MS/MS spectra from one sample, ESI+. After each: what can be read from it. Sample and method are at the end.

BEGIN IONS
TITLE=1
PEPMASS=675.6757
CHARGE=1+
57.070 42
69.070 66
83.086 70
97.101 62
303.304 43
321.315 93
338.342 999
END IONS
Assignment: Composition C44H87N2O2+; not identified further. Estimated probability 0.98.
Peak assignments: m/z 57.070 C4H9+; m/z 69.070 C5H9+; m/z 83.086 C6H11+; m/z 97.101 C7H13+; m/z 303.304 C22H39+; m/z 321.315 C22H41O+; m/z 338.342 C22H44NO+

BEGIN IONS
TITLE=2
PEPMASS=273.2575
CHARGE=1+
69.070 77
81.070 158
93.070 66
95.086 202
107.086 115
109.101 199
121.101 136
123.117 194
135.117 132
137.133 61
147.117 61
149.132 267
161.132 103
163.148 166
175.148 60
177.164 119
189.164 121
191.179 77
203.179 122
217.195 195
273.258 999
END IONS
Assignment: Composition C20H33+; not identified further. Estimated probability 1.00.
Peak assignments: m/z 69.070 C5H9+; m/z 81.070 C6H9+; m/z 93.070 C7H9+; m/z 95.086 C7H11+; m/z 107.086 C8H11+; m/z 109.101 C8H13+; m/z 121.101 C9H13+; m/z 123.117 C9H15+; m/z 135.117 C10H15+; m/z 137.133 C10H17+; m/z 147.117 C11H15+; m/z 149.132 C11H17+; m/z 161.132 C12H17+; m/z 163.148 C12H19+; m/z 175.148 C13H19+; m/z 177.164 C13H21+; m/z 189.164 C14H21+; m/z 191.179 C14H23+; m/z 203.179 C15H23+; m/z 217.195 C16H25+; m/z 273.258 C20H33+ precursor

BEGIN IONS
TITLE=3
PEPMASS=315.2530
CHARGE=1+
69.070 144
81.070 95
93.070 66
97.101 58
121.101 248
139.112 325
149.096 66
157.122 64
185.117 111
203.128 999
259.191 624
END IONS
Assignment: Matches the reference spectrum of Dibutyl sebacate. Formula C18H34O4, ion [M+H]+, structure CCCCOC(=O)CCCCCCCCC(=O)OCCCC.
Peak assignments: m/z 69.070 C5H9+; m/z 81.070 C6H9+; m/z 93.070 C7H9+; m/z 97.101 C7H13+; m/z 121.101 C9H13+; m/z 139.112 C9H15O+; m/z 149.096 C10H13O+; m/z 157.122 C9H17O2+; m/z 185.117 C10H17O3+; m/z 203.128 C10H19O4+; m/z 259.191 C14H27O4+

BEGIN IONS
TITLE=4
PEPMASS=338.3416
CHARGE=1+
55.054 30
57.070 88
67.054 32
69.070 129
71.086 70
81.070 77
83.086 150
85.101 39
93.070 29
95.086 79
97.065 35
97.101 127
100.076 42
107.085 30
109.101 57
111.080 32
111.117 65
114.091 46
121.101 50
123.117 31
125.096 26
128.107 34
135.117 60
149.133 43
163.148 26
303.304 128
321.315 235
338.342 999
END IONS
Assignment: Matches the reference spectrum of FA 22:1 amide: C22H43NO, ion [M+H]+. The chain is known only by its carbons and double bonds.
Peak assignments: m/z 55.054 C4H7+; m/z 57.070 C4H9+; m/z 67.054 C5H7+; m/z 69.070 C5H9+; m/z 71.086 C5H11+; m/z 81.070 C6H9+; m/z 83.086 C6H11+; m/z 85.101 C6H13+; m/z 93.070 C7H9+; m/z 95.086 C7H11+; m/z 97.065 C6H9O+; m/z 97.101 C7H13+; m/z 100.076 C5H10NO+; m/z 107.085 C8H11+; m/z 109.101 C8H13+; m/z 111.080 C7H11O+; m/z 111.117 C8H15+; m/z 114.091 C6H12NO+; m/z 121.101 C9H13+; m/z 123.117 C9H15+; m/z 125.096 C8H13O+; m/z 128.107 C7H14NO+; m/z 135.117 C10H15+; m/z 149.133 C11H17+; m/z 163.148 C12H19+; m/z 303.304 C22H39+; m/z 321.315 C22H41O+; m/z 338.342 C22H44NO+ precursor

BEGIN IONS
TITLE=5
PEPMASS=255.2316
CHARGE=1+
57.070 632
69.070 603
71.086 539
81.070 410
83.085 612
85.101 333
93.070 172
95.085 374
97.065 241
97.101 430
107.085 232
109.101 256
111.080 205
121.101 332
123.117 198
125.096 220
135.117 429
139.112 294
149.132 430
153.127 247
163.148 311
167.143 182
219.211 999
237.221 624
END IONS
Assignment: Composition C16H31O2+; not identified further. Estimated probability 1.00.
Peak assignments: m/z 57.070 C4H9+; m/z 69.070 C5H9+; m/z 71.086 C5H11+; m/z 81.070 C6H9+; m/z 83.085 C6H11+; m/z 85.101 C6H13+; m/z 93.070 C7H9+; m/z 95.085 C7H11+; m/z 97.065 C6H9O+; m/z 97.101 C7H13+; m/z 107.085 C8H11+; m/z 109.101 C8H13+; m/z 111.080 C7H11O+; m/z 121.101 C9H13+; m/z 123.117 C9H15+; m/z 125.096 C8H13O+; m/z 135.117 C10H15+; m/z 139.112 C9H15O+; m/z 153.127 C10H17O+; m/z 167.143 C11H19O+; m/z 219.211 C16H27+; m/z 237.221 C16H29O+

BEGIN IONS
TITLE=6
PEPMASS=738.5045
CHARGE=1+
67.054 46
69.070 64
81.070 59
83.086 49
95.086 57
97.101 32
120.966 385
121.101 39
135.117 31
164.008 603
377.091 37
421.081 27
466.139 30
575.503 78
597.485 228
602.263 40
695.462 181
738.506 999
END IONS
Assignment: Ion C39H74NNaO8P+, likely [M+Na]+ of C39H74NO8P; structure open. Class: Glycerophospholipids. Estimated probability 0.91.
Peak assignments: m/z 67.054 C5H7+; m/z 69.070 C5H9+; m/z 81.070 C6H9+; m/z 83.086 C6H11+; m/z 95.086 C7H11+; m/z 97.101 C7H13+; m/z 121.101 C9H13+; m/z 135.117 C10H15+; m/z 164.008 C2H8NNaO4P+; m/z 575.503 C37H67O4+; m/z 597.485 C37H66NaO4+; m/z 695.462 C37H69NaO8P+; m/z 738.506 C39H74NNaO8P+ precursor

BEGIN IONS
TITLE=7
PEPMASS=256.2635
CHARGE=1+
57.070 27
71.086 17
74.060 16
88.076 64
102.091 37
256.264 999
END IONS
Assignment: Formula C16H33NO, ion [M+H]+. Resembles Palmitamide (CCCCCCCCCCCCCCCC(N)=O) but not peak for peak; possibly an isomer. Shorthand FA 16:0 amide. Chain, branch and double-bond positions are not determined.
Peak assignments: m/z 57.070 C4H9+; m/z 71.086 C5H11+; m/z 74.060 C3H8NO+; m/z 88.076 C4H10NO+; m/z 102.091 C5H12NO+; m/z 256.264 C16H34NO+ precursor

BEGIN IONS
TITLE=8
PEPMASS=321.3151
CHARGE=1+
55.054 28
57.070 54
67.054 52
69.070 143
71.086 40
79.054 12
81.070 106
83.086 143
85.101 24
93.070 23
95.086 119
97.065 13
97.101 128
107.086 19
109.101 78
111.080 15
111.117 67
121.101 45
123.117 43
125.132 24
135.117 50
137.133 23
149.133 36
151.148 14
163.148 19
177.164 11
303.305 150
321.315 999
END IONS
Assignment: Composition C22H41O+; not identified further. May be an in-source fragment. Estimated probability 1.00.
Peak assignments: m/z 55.054 C4H7+; m/z 57.070 C4H9+; m/z 67.054 C5H7+; m/z 69.070 C5H9+; m/z 71.086 C5H11+; m/z 79.054 C6H7+; m/z 81.070 C6H9+; m/z 83.086 C6H11+; m/z 85.101 C6H13+; m/z 93.070 C7H9+; m/z 95.086 C7H11+; m/z 97.065 C6H9O+; m/z 97.101 C7H13+; m/z 107.086 C8H11+; m/z 109.101 C8H13+; m/z 111.080 C7H11O+; m/z 111.117 C8H15+; m/z 121.101 C9H13+; m/z 123.117 C9H15+; m/z 125.132 C9H17+; m/z 135.117 C10H15+; m/z 137.133 C10H17+; m/z 149.133 C11H17+; m/z 151.148 C11H19+; m/z 163.148 C12H19+; m/z 177.164 C13H21+; m/z 303.305 C22H39+; m/z 321.315 C22H41O+ precursor

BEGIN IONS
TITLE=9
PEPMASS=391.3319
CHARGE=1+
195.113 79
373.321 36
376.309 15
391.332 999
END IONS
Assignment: Composition C24H43N2O2+; not identified further. Estimated probability 0.99.
Peak assignments: m/z 195.113 C10H15N2O2+; m/z 373.321 C24H41N2O+; m/z 376.309 C23H40N2O2+•; m/z 391.332 C24H43N2O2+ precursor

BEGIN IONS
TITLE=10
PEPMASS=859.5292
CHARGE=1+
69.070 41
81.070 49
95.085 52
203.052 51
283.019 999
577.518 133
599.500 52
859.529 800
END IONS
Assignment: Ion C43H81NaO13P+, likely [M+Na]+ of C43H81O13P; structure open. Estimated probability 0.95.
Peak assignments: m/z 69.070 C5H9+; m/z 81.070 C6H9+; m/z 95.085 C7H11+; m/z 203.052 C6H12NaO6+; m/z 283.019 C6H13NaO9P+; m/z 599.500 C37H68NaO4+; m/z 859.529 C43H81NaO13P+ precursor

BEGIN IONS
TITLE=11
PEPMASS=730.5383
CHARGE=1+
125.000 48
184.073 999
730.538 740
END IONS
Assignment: Composition C40H77NO8P+; not identified further. Estimated probability 1.00.
Peak assignments: m/z 125.000 C2H6O4P+; m/z 184.073 C5H15NO4P+; m/z 730.538 C40H77NO8P+ precursor

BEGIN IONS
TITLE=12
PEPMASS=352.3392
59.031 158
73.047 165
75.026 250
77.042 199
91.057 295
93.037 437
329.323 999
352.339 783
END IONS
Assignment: Not annotated.

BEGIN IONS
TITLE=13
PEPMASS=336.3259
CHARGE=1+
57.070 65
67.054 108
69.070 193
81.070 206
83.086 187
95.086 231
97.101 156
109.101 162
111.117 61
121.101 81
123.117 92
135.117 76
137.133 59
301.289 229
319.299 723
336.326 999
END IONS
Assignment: Composition C22H42NO+; not identified further. Estimated probability 0.99.
Peak assignments: m/z 57.070 C4H9+; m/z 67.054 C5H7+; m/z 69.070 C5H9+; m/z 81.070 C6H9+; m/z 83.086 C6H11+; m/z 95.086 C7H11+; m/z 97.101 C7H13+; m/z 109.101 C8H13+; m/z 111.117 C8H15+; m/z 121.101 C9H13+; m/z 123.117 C9H15+; m/z 135.117 C10H15+; m/z 137.133 C10H17+; m/z 301.289 C22H37+; m/z 319.299 C22H39O+; m/z 336.326 C22H42NO+ precursor

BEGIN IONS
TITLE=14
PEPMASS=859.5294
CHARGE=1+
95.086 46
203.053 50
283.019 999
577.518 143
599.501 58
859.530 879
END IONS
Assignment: Ion C43H81NaO13P+, likely [M+Na]+ of C43H81O13P; structure open. Class: Glycerophospholipids. Estimated probability 0.95.
Peak assignments: m/z 95.086 C7H11+; m/z 203.053 C6H12NaO6+; m/z 283.019 C6H13NaO9P+; m/z 599.501 C37H68NaO4+; m/z 859.530 C43H81NaO13P+ precursor

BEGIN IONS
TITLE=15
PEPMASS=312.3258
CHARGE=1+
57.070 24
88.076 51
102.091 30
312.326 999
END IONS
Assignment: Ion C20H42NO+, likely [M+H]+ of C20H41NO; structure open. Estimated probability 0.90.
Peak assignments: m/z 57.070 C4H9+; m/z 88.076 C4H10NO+; m/z 102.091 C5H12NO+; m/z 312.326 C20H42NO+ precursor
Structure candidates for C20H41NO [M+H]+, most likely first: 4-hexadecylmorpholine, CCCCCCCCCCCCCCCCN1CCOCC1: 0.43; Icosanamide, CCCCCCCCCCCCCCCCCCCC(N)=O: 0.10; N-octadecylacetamide, CCCCCCCCCCCCCCCCCCNC(C)=O: 0.04; N-hexadecylbutanamide, CCCCCCCCCCCCCCCCNC(=O)CCC: 0.03; something else: 0.40

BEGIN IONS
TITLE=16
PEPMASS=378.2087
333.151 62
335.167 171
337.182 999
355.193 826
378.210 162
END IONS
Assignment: Unassigned.

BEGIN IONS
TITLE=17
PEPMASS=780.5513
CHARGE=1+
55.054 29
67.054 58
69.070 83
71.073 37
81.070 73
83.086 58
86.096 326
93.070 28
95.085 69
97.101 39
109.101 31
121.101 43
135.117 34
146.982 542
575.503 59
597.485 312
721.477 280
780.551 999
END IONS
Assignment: Composition C42H80NNaO8P+; not identified further. Estimated probability 0.96.
Peak assignments: m/z 55.054 C4H7+; m/z 67.054 C5H7+; m/z 69.070 C5H9+; m/z 81.070 C6H9+; m/z 83.086 C6H11+; m/z 86.096 C5H12N+; m/z 93.070 C7H9+; m/z 95.085 C7H11+; m/z 97.101 C7H13+; m/z 109.101 C8H13+; m/z 121.101 C9H13+; m/z 135.117 C10H15+; m/z 146.982 C2H5NaO4P+; m/z 721.477 C39H71NaO8P+; m/z 780.551 C42H80NNaO8P+ precursor

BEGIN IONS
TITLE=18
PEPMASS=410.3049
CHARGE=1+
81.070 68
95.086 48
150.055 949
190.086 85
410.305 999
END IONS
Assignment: Ion C27H40NO2+, likely [M+H]+ of C27H39NO2; structure open. Class: Prenol lipids. Estimated probability 0.98.
Peak assignments: m/z 81.070 C6H9+; m/z 95.086 C7H11+; m/z 150.055 C8H8NO2+; m/z 190.086 C11H12NO2+; m/z 410.305 C27H40NO2+ precursor
Structure candidates for C27H39NO2 [M+H]+, most likely first: CC(C)=CCCC(C)=CCCC(C)=CCCC1(C)CCc2cc(N=O)cc(C)c2O1: 0.21; CC(C)=CCCC(C)=CCCC(C)=CCCC(C)=CCc1cc(C(=O)O)ccc1N (in silico): 0.10; 4-[bis[(2E)-3,7-dimethylocta-2,6-dienyl]amino]benzoic acid, CC(C)=CCCC(C)=CCN(CC=C(C)CCC=C(C)C)c1ccc(C(=O)O)cc1: 0.07; 3-[bis[(2E)-3,7-dimethylocta-2,6-dienyl]amino]benzoic acid, CC(C)=CCCC(C)=CCN(CC=C(C)CCC=C(C)C)c1cccc(C(=O)O)c1: 0.05; something else: 0.57

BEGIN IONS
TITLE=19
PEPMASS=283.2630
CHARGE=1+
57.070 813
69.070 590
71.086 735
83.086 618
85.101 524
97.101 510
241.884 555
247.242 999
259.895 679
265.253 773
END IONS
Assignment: Ion C18H35O2+, likely [M+H]+ of C18H34O2; structure open. Estimated probability 0.79.
Peak assignments: m/z 57.070 C4H9+; m/z 69.070 C5H9+; m/z 71.086 C5H11+; m/z 83.086 C6H11+; m/z 85.101 C6H13+; m/z 97.101 C7H13+; m/z 247.242 C18H31+; m/z 265.253 C18H33O+

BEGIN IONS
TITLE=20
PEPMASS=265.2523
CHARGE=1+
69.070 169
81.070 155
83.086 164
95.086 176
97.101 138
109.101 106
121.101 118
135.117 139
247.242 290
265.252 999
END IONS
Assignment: Composition C18H33O+; not identified further. Estimated probability 1.00.
Peak assignments: m/z 69.070 C5H9+; m/z 81.070 C6H9+; m/z 83.086 C6H11+; m/z 95.086 C7H11+; m/z 97.101 C7H13+; m/z 109.101 C8H13+; m/z 121.101 C9H13+; m/z 135.117 C10H15+; m/z 247.242 C18H31+; m/z 265.252 C18H33O+ precursor
